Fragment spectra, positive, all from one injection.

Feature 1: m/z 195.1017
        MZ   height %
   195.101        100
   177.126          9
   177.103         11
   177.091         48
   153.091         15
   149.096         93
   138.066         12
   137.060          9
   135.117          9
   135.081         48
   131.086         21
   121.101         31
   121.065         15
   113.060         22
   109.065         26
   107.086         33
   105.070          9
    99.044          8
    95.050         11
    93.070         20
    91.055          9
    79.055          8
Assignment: Ion formula C11H15O3+; adduct and structure open. Retention 285 s.
Peaks: 79.055 C6H7+ (C5H8O3 lost); 91.055 C7H7+ (C4H8O3 lost); 93.070 C7H9+ (C4H6O3 lost); 95.050 C6H7O+ (C5H8O2 lost); 99.044 C5H7O2+ (C6H8O lost); 105.070 C8H9+ (C3H6O3 lost); 107.086 C8H11+ (C3H4O3 lost); 109.065 C7H9O+ (C4H6O2 lost); 113.060 C6H9O2+ (C5H6O lost); 121.065 C8H9O+ (C3H6O2 lost); 131.086 C10H11+ (CH2O2 + H2O lost); 137.060 C8H9O2+ (C3H6O lost); 153.091 C9H13O2+ (C2H2O lost); 177.091 C11H13O2+ (H2O lost); 195.101 C11H15O3+ precursor

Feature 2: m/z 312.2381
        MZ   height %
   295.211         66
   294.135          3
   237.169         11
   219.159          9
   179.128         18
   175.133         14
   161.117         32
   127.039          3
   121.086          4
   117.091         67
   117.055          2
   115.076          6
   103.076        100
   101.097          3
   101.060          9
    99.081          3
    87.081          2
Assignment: Ion C14H34NO6+, likely [M+NH4]+ of C14H30O6; structure open. Retention 286 s.
Chance of each structure for C14H30O6 [M+NH4]+: OCCCOCCCOCCCOCCOCCCO (in silico) 0.10; OCCCOCCCOCCCOCCCOCCO (in silico) 0.03; none of these 0.87
Peaks: 101.060 C5H9O2+; 103.076 C5H11O2+; 115.076 C6H11O2+ (C8H23NO4 lost); 117.091 C6H13O2+ (C8H21NO4 lost); 161.117 C8H17O3+ (C6H17NO3 lost); 179.128 C8H19O4+ (C6H15NO2 lost); 219.159 C11H23O4+ (C3H11NO2 lost); 237.169 C11H25O5+ (C3H9NO lost); 295.211 C14H31O6+ (NH3 lost)

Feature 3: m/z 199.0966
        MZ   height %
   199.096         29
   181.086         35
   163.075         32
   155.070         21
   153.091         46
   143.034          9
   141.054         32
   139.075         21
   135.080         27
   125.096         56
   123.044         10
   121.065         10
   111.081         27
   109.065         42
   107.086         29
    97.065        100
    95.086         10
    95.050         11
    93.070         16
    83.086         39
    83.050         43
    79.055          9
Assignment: Ion formula C10H15O4+; adduct and structure open. Retention 283 s.
Peaks: 79.055 C6H7+ (C4H8O4 lost); 83.050 C5H7O+ (C5H8O3 lost); 83.086 C6H11+ (C4H4O4 lost); 93.070 C7H9+ (C3H6O4 lost); 95.050 C6H7O+ (C4H8O3 lost); 95.086 C7H11+ (C3H4O4 lost); 97.065 C6H9O+ (C4H6O3 lost); 107.086 C8H11+ (C2H4O4 lost); 109.065 C7H9O+ (C3H6O3 lost); 111.081 C7H11O+ (C3H4O3 lost); 121.065 C8H9O+ (C2H6O3 lost); 123.044 C7H7O2+ (C3H8O2 lost); 125.096 C8H13O+ (C2H2O3 lost); 139.075 C8H11O2+ (C2H4O2 lost); 141.054 C7H9O3+ (C3H6O lost); 143.034 C6H7O4+ (C4H8 lost); 153.091 C9H13O2+ (CH2O2 lost); 155.070 C8H11O3+ (C2H4O lost); 163.075 C10H11O2+ (2 H2O lost); 181.086 C10H13O3+ (H2O lost); 199.096 C10H15O4+ precursor

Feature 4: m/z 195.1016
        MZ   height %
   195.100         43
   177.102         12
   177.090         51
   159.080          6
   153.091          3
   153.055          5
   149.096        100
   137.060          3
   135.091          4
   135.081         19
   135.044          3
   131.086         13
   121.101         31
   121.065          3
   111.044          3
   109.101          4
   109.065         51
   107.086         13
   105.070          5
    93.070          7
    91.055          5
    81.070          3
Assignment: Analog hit: Terrecyclic Acid | C=C1C(=O)CC2C3CCC(C(=O)O)C12CC3(C)C | [M+H]+ | delta -54.0470 | -C4H6. That gives C11H14O3 ([M+H]+). The link is tentative. Retention 276 s.
Peaks: 81.070 C6H9+ (C5H6O3 lost); 91.055 C7H7+ (C4H8O3 lost); 93.070 C7H9+ (C4H6O3 lost); 105.070 C8H9+ (C3H6O3 lost); 107.086 C8H11+ (C3H4O3 lost); 109.065 C7H9O+ (C4H6O2 lost); 111.044 C6H7O2+ (C5H8O lost); 121.065 C8H9O+ (C3H6O2 lost); 131.086 C10H11+ (CH2O2 + H2O lost); 153.091 C9H13O2+ (C2H2O lost); 159.080 C11H11O+ (2 H2O lost); 177.090 C11H13O2+ (H2O lost); 195.100 C11H15O3+ precursor

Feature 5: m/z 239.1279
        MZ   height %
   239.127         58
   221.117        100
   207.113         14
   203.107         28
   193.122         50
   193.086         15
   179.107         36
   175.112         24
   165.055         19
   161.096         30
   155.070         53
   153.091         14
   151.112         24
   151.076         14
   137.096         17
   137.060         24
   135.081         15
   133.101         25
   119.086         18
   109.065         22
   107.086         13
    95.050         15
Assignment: Ion formula C13H19O4+; adduct and structure open. Retention 271 s.
Peaks: 95.050 C6H7O+ (C7H12O3 lost); 107.086 C8H11+ (C5H8O4 lost); 109.065 C7H9O+ (C6H10O3 lost); 119.086 C9H11+ (C4H8O4 lost); 137.060 C8H9O2+ (C5H10O2 lost); 137.096 C9H13O+ (C4H6O3 lost); 151.076 C9H11O2+ (C4H8O2 lost); 151.112 C10H15O+ (C3H4O3 lost); 153.091 C9H13O2+ (C4H6O2 lost); 155.070 C8H11O3+ (C5H8O lost); 161.096 C11H13O+ (C2H6O3 lost); 165.055 C9H9O3+ (C4H10O lost); 175.112 C12H15O+ (CH2O2 + H2O lost); 179.107 C11H15O2+ (C2H4O2 lost); 193.086 C11H13O3+ (C2H6O lost); 193.122 C12H17O2+ (CH2O2 lost); 203.107 C13H15O2+ (2 H2O lost); 221.117 C13H17O3+ (H2O lost); 239.127 C13H19O4+ precursor

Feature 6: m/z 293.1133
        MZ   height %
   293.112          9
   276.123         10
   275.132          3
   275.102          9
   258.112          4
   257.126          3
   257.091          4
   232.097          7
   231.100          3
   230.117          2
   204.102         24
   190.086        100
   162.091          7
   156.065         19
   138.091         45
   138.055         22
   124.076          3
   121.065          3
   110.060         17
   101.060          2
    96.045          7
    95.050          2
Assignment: Ion C14H17N2O5+, likely [M+H]+ of C14H16N2O5; structure open. Retention 288 s.
Peaks: 96.045 C5H6NO+ (C9H11NO4 lost); 110.060 C6H8NO+ (C8H9NO4 lost); 138.055 C7H8NO2+ (C7H9NO3 lost); 138.091 C8H12NO+ (C6H5NO4 lost); 156.065 C7H10NO3+ (C7H7NO2 lost); 162.091 C10H12NO+ (C4H5NO4 lost); 190.086 C11H12NO2+ (C3H5NO3 lost); 204.102 C12H14NO2+ (C2H3NO3 lost); 232.097 C13H14NO3+ (CH3NO2 lost); 293.112 C14H17N2O5+ precursor

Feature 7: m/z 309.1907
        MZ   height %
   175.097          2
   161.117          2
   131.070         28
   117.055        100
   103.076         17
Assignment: Ion C14H29O7+, likely [M+H]+ of C14H28O7; structure open. Retention 293 s.
Peaks: 103.076 C5H11O2+; 117.055 C5H9O3+ (C9H20O4 lost); 131.070 C6H11O3+ (C8H18O4 lost)

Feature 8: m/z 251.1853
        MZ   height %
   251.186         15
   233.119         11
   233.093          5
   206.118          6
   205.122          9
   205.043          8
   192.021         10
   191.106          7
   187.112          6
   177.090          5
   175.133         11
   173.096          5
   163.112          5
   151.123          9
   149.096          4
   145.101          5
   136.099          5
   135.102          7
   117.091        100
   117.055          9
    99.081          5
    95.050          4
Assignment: Ion C12H27O5+, likely [M+H]+ of C12H26O5; structure open. Retention 267 s.
Peaks: 95.050 C6H7O+ (C6H20O4 lost); 99.081 C6H11O+ (C6H16O4 lost); 117.055 C5H9O3+ (C7H18O2 lost); 117.091 C6H13O2+ (C6H14O3 lost); 135.102 C6H15O3+ (C6H12O2 lost); 163.112 C11H15O+ (CH12O4 lost); 175.133 C9H19O3+ (C3H8O2 lost); 251.186 C12H27O5+ precursor

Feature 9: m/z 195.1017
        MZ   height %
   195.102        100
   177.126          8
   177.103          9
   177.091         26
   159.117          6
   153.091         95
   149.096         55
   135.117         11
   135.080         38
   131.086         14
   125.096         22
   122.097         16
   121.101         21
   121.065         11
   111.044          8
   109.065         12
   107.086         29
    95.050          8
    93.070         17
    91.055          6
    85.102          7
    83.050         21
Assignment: Ion formula C11H15O3+; adduct and structure open. Retention 291 s.
Peaks: 83.050 C5H7O+ (C6H8O2 lost); 91.055 C7H7+ (C4H8O3 lost); 93.070 C7H9+ (C4H6O3 lost); 95.050 C6H7O+ (C5H8O2 lost); 107.086 C8H11+ (C3H4O3 lost); 109.065 C7H9O+ (C4H6O2 lost); 111.044 C6H7O2+ (C5H8O lost); 121.065 C8H9O+ (C3H6O2 lost); 125.096 C8H13O+ (C3H2O2 lost); 131.086 C10H11+ (CH2O2 + H2O lost); 153.091 C9H13O2+ (C2H2O lost); 177.091 C11H13O2+ (H2O lost); 195.102 C11H15O3+ precursor

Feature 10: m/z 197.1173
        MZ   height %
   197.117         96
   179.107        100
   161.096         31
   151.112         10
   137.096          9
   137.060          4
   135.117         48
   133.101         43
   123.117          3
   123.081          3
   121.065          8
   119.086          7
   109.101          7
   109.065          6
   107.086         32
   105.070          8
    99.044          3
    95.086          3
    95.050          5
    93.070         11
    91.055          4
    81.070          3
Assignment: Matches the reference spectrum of Loliolide. Formula C11H16O3, ion [M+H]+, structure CC1(C)CC(O)CC2(C)OC(=O)C=C12. Retention 304 s.
Peaks: 81.070 C6H9+ (C5H8O3 lost); 91.055 C7H7+ (C4H10O3 lost); 93.070 C7H9+ (C4H8O3 lost); 95.050 C6H7O+ (C5H10O2 lost); 95.086 C7H11+ (C4H6O3 lost); 99.044 C5H7O2+ (C6H10O lost); 105.070 C8H9+ (C3H8O3 lost); 107.086 C8H11+ (C3H6O3 lost); 109.065 C7H9O+ (C4H8O2 lost); 109.101 C8H13+ (C3H4O3 lost); 119.086 C9H11+ (C2H6O3 lost); 121.065 C8H9O+ (C3H8O2 lost); 123.117 C9H15+ (C2H2O3 lost); 135.117 C10H15+ (CH2O3 lost); 137.060 C8H9O2+ (C3H8O lost); 137.096 C9H13O+ (C2H4O2 lost); 151.112 C10H15O+ (CH2O2 lost); 161.096 C11H13O+ (2 H2O lost); 179.107 C11H15O2+ (H2O lost); 197.117 C11H17O3+ precursor

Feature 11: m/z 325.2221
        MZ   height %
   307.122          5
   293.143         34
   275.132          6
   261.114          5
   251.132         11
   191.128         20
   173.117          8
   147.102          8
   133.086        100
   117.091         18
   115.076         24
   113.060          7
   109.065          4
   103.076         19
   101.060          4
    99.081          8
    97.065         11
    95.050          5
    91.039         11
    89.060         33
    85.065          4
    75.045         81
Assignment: Ion C15H33O7+, likely [M+H]+ of C15H32O7; structure open. Retention 272 s.
Peaks: 75.045 C3H7O2+; 89.060 C4H9O2+; 91.039 C3H7O3+; 95.050 C6H7O+; 97.065 C6H9O+; 99.081 C6H11O+; 103.076 C5H11O2+; 109.065 C7H9O+; 113.060 C6H9O2+; 115.076 C6H11O2+; 117.091 C6H13O2+; 147.102 C7H15O3+ (C8H18O4 lost); 173.117 C9H17O3+ (C6H16O4 lost); 191.128 C9H19O4+ (C6H14O3 lost)

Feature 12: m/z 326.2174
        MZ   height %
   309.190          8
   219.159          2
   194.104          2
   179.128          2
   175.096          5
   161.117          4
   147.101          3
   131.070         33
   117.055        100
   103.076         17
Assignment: Ion C14H32NO7+, likely [M+NH4]+ of C14H28O7; structure open. Retention 292 s.
Peaks: 103.076 C5H11O2+; 117.055 C5H9O3+; 131.070 C6H11O3+ (C8H21NO4 lost); 175.096 C8H15O4+ (C6H17NO3 lost); 309.190 C14H29O7+ (NH3 lost)

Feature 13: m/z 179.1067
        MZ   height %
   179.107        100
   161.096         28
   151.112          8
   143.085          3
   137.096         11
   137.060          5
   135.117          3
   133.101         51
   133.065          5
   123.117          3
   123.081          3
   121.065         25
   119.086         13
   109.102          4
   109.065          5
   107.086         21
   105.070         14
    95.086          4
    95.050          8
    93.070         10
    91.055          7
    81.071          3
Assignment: Ion formula C11H15O2+; adduct and structure open. Retention 300 s.
Peaks: 81.071 C6H9+ (C5H6O2 lost); 91.055 C7H7+ (C4H8O2 lost); 93.070 C7H9+ (C4H6O2 lost); 95.050 C6H7O+ (C5H8O lost); 95.086 C7H11+ (C4H4O2 lost); 105.070 C8H9+ (C3H6O2 lost); 107.086 C8H11+ (C3H4O2 lost); 109.065 C7H9O+ (C4H6O lost); 109.102 C8H13+ (C3H2O2 lost); 119.086 C9H11+ (C2H4O2 lost); 121.065 C8H9O+ (C3H6O lost); 123.117 C9H15+ (C2O2 lost); 133.065 C9H9O+ (C2H6O lost); 135.117 C10H15+ (CO2 lost); 137.060 C8H9O2+ (C3H6 lost); 137.096 C9H13O+ (C2H2O lost); 143.085 C11H11+ (2 H2O lost); 151.112 C10H15O+ (CO lost); 161.096 C11H13O+ (H2O lost); 179.107 C11H15O2+ precursor

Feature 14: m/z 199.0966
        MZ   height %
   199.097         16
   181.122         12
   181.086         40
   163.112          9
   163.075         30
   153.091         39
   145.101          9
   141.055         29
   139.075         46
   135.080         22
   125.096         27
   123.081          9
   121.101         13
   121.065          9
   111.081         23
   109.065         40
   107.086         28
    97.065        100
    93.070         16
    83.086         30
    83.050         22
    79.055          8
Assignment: Ion formula C10H15O4+; adduct and structure open. Retention 288 s.
Peaks: 79.055 C6H7+ (C4H8O4 lost); 83.050 C5H7O+ (C5H8O3 lost); 83.086 C6H11+ (C4H4O4 lost); 93.070 C7H9+ (C3H6O4 lost); 97.065 C6H9O+ (C4H6O3 lost); 107.086 C8H11+ (C2H4O4 lost); 109.065 C7H9O+ (C3H6O3 lost); 111.081 C7H11O+ (C3H4O3 lost); 121.065 C8H9O+ (C2H6O3 lost); 125.096 C8H13O+ (C2H2O3 lost); 139.075 C8H11O2+ (C2H4O2 lost); 141.055 C7H9O3+ (C3H6O lost); 153.091 C9H13O2+ (CH2O2 lost); 163.075 C10H11O2+ (2 H2O lost); 181.086 C10H13O3+ (H2O lost); 199.097 C10H15O4+ precursor

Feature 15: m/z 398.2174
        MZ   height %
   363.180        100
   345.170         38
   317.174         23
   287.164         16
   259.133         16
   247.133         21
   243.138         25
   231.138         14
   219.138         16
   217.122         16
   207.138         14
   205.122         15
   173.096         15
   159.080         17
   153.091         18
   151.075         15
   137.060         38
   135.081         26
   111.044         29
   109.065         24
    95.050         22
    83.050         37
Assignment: Ion C20H32NO7+, likely [M+NH4]+ of C20H28O7; structure open. Retention 264 s.
Peaks: 83.050 C5H7O+; 95.050 C6H7O+; 109.065 C7H9O+; 111.044 C6H7O2+; 137.060 C8H9O2+; 151.075 C9H11O2+; 153.091 C9H13O2+; 159.080 C11H11O+; 173.096 C12H13O+; 205.122 C13H17O2+ (C7H15NO5 lost); 207.138 C13H19O2+ (C7H13NO5 lost); 217.122 C14H17O2+ (C6H15NO5 lost); 219.138 C14H19O2+ (C6H13NO5 lost); 231.138 C15H19O2+ (C5H13NO5 lost); 247.133 C15H19O3+ (C5H13NO4 lost); 287.164 C18H23O3+ (C2H9NO4 lost); 317.174 C19H25O4+ (CH7NO3 lost); 345.170 C20H25O5+ (2 H2O + NH3 lost); 363.180 C20H27O6+ (H2O + NH3 lost)

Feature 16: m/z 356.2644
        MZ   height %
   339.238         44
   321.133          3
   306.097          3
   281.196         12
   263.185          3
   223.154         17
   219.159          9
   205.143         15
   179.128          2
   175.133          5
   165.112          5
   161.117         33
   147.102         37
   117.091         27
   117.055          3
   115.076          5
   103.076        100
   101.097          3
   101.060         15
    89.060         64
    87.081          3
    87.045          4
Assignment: Ion C16H38NO7+, likely [M+NH4]+ of C16H34O7; structure open. Retention 300 s.
Chance of each structure for C16H34O7 [M+NH4]+: OCCCOCCCOCCCOCCCOCCOCCO (in silico) 0.07; CC(O)COC(C)COC(C)COC(C)COCCOCCO 0.04; none of these 0.89
Peaks: 87.045 C4H7O2+; 89.060 C4H9O2+; 101.060 C5H9O2+; 103.076 C5H11O2+; 115.076 C6H11O2+; 117.091 C6H13O2+; 147.102 C7H15O3+; 161.117 C8H17O3+ (C8H21NO4 lost); 165.112 C7H17O4+ (C9H21NO3 lost); 175.133 C9H19O3+ (C7H19NO4 lost); 223.154 C10H23O5+ (C6H15NO2 lost); 281.196 C13H29O6+ (C3H9NO lost); 339.238 C16H35O7+ (NH3 lost)

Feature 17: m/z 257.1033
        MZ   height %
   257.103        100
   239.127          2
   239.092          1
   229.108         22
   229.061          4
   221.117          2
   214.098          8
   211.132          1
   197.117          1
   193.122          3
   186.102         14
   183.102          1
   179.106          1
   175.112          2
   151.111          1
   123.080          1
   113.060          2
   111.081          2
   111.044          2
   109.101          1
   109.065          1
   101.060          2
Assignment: Ion formula C13H13N4O2+; adduct and structure open. Possibly formed in the source. Retention 304 s.
Peaks: 101.060 C5H9O2+ (C8H4N4 lost); 109.065 C7H9O+ (C6H4N4O lost); 111.044 C6H7O2+ (C7H6N4 lost); 113.060 C6H9O2+ (C7H4N4 lost); 186.102 C11H12N3+ (C2HNO2 lost); 214.098 C12H12N3O+ (HNCO lost); 229.108 C12H13N4O+ (CO lost); 257.103 C13H13N4O2+ precursor

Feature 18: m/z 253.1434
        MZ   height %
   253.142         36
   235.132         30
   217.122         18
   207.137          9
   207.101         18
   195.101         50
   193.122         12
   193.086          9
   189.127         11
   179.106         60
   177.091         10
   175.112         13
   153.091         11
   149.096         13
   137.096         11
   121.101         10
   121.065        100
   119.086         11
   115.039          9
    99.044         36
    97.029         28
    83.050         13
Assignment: Ion C14H21O4+, likely [M+H]+ of C14H20O4; structure open. Retention 291 s.
Peaks: 83.050 C5H7O+ (C9H14O3 lost); 97.029 C5H5O2+ (C9H16O2 lost); 99.044 C5H7O2+ (C9H14O2 lost); 115.039 C5H7O3+ (C9H14O lost); 119.086 C9H11+ (C5H10O4 lost); 121.065 C8H9O+ (C6H12O3 lost); 137.096 C9H13O+ (C5H8O3 lost); 153.091 C9H13O2+ (C5H8O2 lost); 175.112 C12H15O+ (C2H6O3 lost); 177.091 C11H13O2+ (C3H8O2 lost); 179.106 C11H15O2+ (C3H6O2 lost); 189.127 C13H17O+ (CH2O2 + H2O lost); 193.086 C11H13O3+ (C3H8O lost); 193.122 C12H17O2+ (C2H4O2 lost); 195.101 C11H15O3+ (C3H6O lost); 207.101 C12H15O3+ (C2H6O lost); 217.122 C14H17O2+ (2 H2O lost); 235.132 C14H19O3+ (H2O lost); 253.142 C14H21O4+ precursor

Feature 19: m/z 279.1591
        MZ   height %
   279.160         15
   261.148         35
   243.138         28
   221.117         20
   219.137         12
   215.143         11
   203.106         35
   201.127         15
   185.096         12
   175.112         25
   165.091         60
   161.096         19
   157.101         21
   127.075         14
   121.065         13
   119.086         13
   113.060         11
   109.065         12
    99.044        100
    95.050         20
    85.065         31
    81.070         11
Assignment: Ion formula C16H23O4+; adduct and structure open. Retention 303 s.
Peaks: 81.070 C6H9+ (C10H14O4 lost); 85.065 C5H9O+ (C11H14O3 lost); 95.050 C6H7O+ (C10H16O3 lost); 99.044 C5H7O2+ (C11H16O2 lost); 109.065 C7H9O+ (C9H14O3 lost); 113.060 C6H9O2+ (C10H14O2 lost); 119.086 C9H11+ (C7H12O4 lost); 121.065 C8H9O+ (C8H14O3 lost); 127.075 C7H11O2+ (C9H12O2 lost); 157.101 C12H13+ (C4H10O4 lost); 161.096 C11H13O+ (C5H10O3 lost); 165.091 C10H13O2+ (C6H10O2 lost); 175.112 C12H15O+ (C4H8O3 lost); 185.096 C13H13O+ (C3H10O3 lost); 201.127 C14H17O+ (C2H6O3 lost); 203.106 C13H15O2+ (C3H8O2 lost); 215.143 C15H19O+ (CH2O2 + H2O lost); 219.137 C14H19O2+ (C2H4O2 lost); 221.117 C13H17O3+ (C3H6O lost); 243.138 C16H19O2+ (2 H2O lost); 261.148 C16H21O3+ (H2O lost); 279.160 C16H23O4+ precursor

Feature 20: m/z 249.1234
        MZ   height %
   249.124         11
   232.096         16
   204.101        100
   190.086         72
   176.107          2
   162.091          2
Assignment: Ion C13H17N2O3+, likely [M+H]+ of C13H16N2O3; structure open. Retention 300 s.
Chance of each structure for C13H16N2O3 [M+H]+: 2-(5-methoxy-1,3-dimethyl-2-oxoindol-3-yl)acetamide, COc1ccc2c(c1)C(C)(CC(N)=O)C(=O)N2C 0.30; none of these 0.70
Peaks: 190.086 C11H12NO2+ (C2H5NO lost); 204.101 C12H14NO2+ (CH3NO lost); 232.096 C13H14NO3+ (NH3 lost); 249.124 C13H17N2O3+ precursor

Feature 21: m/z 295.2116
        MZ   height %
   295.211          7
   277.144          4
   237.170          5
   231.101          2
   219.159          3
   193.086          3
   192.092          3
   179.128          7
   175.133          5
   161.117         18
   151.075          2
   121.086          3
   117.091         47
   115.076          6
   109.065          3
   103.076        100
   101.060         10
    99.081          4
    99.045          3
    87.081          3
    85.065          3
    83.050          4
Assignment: Ion C14H31O6+, likely [M+H]+ of C14H30O6; structure open. Class: Organooxygen compounds. Retention 286 s.
Chance of each structure for C14H30O6 [M+H]+: CC(O)COC(C)COC(C)COC(C)COCCO (in silico) 0.14; CC(O)COCC(C)OCCOC(C)COCC(C)O 0.03; none of these 0.83
Peaks: 101.060 C5H9O2+ (C9H22O4 lost); 103.076 C5H11O2+ (C9H20O4 lost); 115.076 C6H11O2+ (C8H20O4 lost); 117.091 C6H13O2+ (C8H18O4 lost); 161.117 C8H17O3+ (C6H14O3 lost); 175.133 C9H19O3+ (C5H12O3 lost); 179.128 C8H19O4+ (C6H12O2 lost); 237.170 C11H25O5+ (C3H6O lost); 295.211 C14H31O6+ precursor

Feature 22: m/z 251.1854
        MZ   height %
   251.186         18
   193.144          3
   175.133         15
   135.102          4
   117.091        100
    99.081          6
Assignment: Ion C12H27O5+, likely [M+H]+ of C12H26O5; structure open. Retention 273 s.
Chance of each structure for C12H26O5 [M+H]+: CC(O)COCC(C)OC(C)COCC(C)O 0.29; Tetrapropylene glycol, CC(O)COC(C)COC(C)COC(C)CO 0.18; CC(O)COC(C)COCC(C)OCC(C)O 0.17; 1-[2-[2-(2-hydroxypropoxy)propoxy]propoxy]propan-2-ol, CC(O)COCC(C)OCC(C)OCC(C)O 0.09; 3-[3-[3-(3-hydroxypropoxy)propoxy]propoxy]propan-1-ol, OCCCOCCCOCCCOCCCO 0.09; none of these 0.18
Peaks: 99.081 C6H11O+ (C6H16O4 lost); 117.091 C6H13O2+ (C6H14O3 lost); 175.133 C9H19O3+ (C3H8O2 lost); 251.186 C12H27O5+ precursor

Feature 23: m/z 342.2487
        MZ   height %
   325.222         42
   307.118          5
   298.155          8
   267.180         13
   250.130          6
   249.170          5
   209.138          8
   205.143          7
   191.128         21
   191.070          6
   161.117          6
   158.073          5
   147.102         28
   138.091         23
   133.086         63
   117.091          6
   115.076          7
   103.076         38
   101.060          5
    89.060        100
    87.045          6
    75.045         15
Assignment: Ion formula C15H36NO7+; adduct and structure open. Retention 267 s.
Peaks: 75.045 C3H7O2+; 87.045 C4H7O2+; 89.060 C4H9O2+; 101.060 C5H9O2+; 103.076 C5H11O2+; 115.076 C6H11O2+; 117.091 C6H13O2+; 147.102 C7H15O3+ (C8H21NO4 lost); 161.117 C8H17O3+ (C7H19NO4 lost); 209.138 C9H21O5+ (C6H15NO2 lost); 249.170 C12H25O5+ (C3H11NO2 lost); 267.180 C12H27O6+ (C3H9NO lost); 325.222 C15H33O7+ (NH3 lost)

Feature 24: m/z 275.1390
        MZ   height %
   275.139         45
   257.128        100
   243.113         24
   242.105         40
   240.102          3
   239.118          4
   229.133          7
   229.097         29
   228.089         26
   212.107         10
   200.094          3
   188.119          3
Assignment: Ion C15H19N2O3+, likely [M+H]+ of C15H18N2O3; structure open. Retention 289 s.
Peaks: 212.107 C14H14NO+ (CH5NO2 lost); 228.089 C13H12N2O2+•; 229.097 C13H13N2O2+ (C2H6O lost); 229.133 C14H17N2O+ (CH2O2 lost); 239.118 C15H15N2O+ (2 H2O lost); 242.105 C14H14N2O2+•; 243.113 C14H15N2O2+ (CH4O lost); 257.128 C15H17N2O2+ (H2O lost); 275.139 C15H19N2O3+ precursor

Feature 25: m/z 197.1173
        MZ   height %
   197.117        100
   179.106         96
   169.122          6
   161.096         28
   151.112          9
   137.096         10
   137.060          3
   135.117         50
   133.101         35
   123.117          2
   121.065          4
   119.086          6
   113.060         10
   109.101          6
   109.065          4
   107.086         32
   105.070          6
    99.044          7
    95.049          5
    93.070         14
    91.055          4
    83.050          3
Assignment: Putatively Loliolide (C11H16O3, [M+H]+): CC1(C)CC(O)CC2(C)OC(=O)C=C12. Retention 297 s.
Peaks: 83.050 C5H7O+ (C6H10O2 lost); 91.055 C7H7+ (C4H10O3 lost); 93.070 C7H9+ (C4H8O3 lost); 95.049 C6H7O+ (C5H10O2 lost); 99.044 C5H7O2+ (C6H10O lost); 105.070 C8H9+ (C3H8O3 lost); 107.086 C8H11+ (C3H6O3 lost); 109.065 C7H9O+ (C4H8O2 lost); 109.101 C8H13+ (C3H4O3 lost); 113.060 C6H9O2+ (C5H8O lost); 119.086 C9H11+ (C2H6O3 lost); 121.065 C8H9O+ (C3H8O2 lost); 123.117 C9H15+ (C2H2O3 lost); 135.117 C10H15+ (CH2O3 lost); 137.060 C8H9O2+ (C3H8O lost); 137.096 C9H13O+ (C2H4O2 lost); 151.112 C10H15O+ (CH2O2 lost); 161.096 C11H13O+ (2 H2O lost); 169.122 C10H17O2+ (CO lost); 179.106 C11H15O2+ (H2O lost); 197.117 C11H17O3+ precursor

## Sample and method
Source given for the study: Bacillariophyta
Instrument: Q Exactive
Study design: The design appears to include several culture groups (coded 1, 2 and C) with blanks and a pooled QC.
Preparation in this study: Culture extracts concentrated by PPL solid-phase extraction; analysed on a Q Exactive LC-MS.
Extract: PPL solid-phase extraction
Title: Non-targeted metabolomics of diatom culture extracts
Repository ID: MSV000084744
